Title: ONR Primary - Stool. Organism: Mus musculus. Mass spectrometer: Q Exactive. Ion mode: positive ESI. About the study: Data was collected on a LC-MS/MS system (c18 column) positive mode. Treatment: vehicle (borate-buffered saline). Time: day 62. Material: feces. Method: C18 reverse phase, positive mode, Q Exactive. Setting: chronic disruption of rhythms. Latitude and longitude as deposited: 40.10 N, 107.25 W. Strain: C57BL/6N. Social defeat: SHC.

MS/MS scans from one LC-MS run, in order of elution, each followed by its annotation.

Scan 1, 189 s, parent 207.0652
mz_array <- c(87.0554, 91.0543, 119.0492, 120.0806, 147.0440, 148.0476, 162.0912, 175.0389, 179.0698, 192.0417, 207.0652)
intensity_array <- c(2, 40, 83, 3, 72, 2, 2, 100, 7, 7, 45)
ion <- c(NA, "C7H7+", "C8H7O+ (C3H4O3 lost)", NA, "C9H7O2+ (C2H4O2 lost)", NA, NA, "C10H7O3+ (CH4O lost)", "C10H11O3+ (CO lost)", NA, "precursor")
Composition C11H11O4+; not identified further. Class: Cinnamic acids and derivatives.

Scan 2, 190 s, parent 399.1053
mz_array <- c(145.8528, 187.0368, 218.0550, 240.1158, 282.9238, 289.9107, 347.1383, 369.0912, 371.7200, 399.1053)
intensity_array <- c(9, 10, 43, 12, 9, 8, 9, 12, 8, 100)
No confident match or formula.

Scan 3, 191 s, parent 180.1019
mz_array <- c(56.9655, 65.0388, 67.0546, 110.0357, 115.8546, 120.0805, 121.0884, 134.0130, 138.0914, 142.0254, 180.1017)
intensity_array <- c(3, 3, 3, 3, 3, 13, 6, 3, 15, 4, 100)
ion <- c(NA, "C5H5+", "C5H7+", "C6H6O2+•", NA, "C8H10N+ (C2H4O2 lost)", "C8H11N+•", NA, "C8H12NO+ (C2H2O lost)", NA, "precursor")
Composition C10H14NO2+; not identified further.

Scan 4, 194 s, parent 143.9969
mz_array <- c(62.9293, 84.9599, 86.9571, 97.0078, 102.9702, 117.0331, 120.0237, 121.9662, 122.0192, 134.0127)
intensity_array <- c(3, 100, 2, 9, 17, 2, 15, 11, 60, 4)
Not annotated.

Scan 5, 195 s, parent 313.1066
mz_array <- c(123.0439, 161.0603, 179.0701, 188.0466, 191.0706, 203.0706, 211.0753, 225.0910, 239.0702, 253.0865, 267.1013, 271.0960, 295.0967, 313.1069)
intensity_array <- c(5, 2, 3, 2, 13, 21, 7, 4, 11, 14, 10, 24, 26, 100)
ion <- c("C7H7O2+", "C10H9O2+", "C10H11O3+", NA, "C11H11O3+", "C12H11O3+", "C14H11O2+", "C15H13O2+ (C3H4O3 lost)", "C15H11O3+ (C3H6O2 lost)", "C16H13O3+ (C2H4O2 lost)", "C17H15O3+ (CH2O2 lost)", "C16H15O4+ (C2H2O lost)", "C18H15O4+ (H2O lost)", "precursor")
Composition C18H17O5+; not identified further.
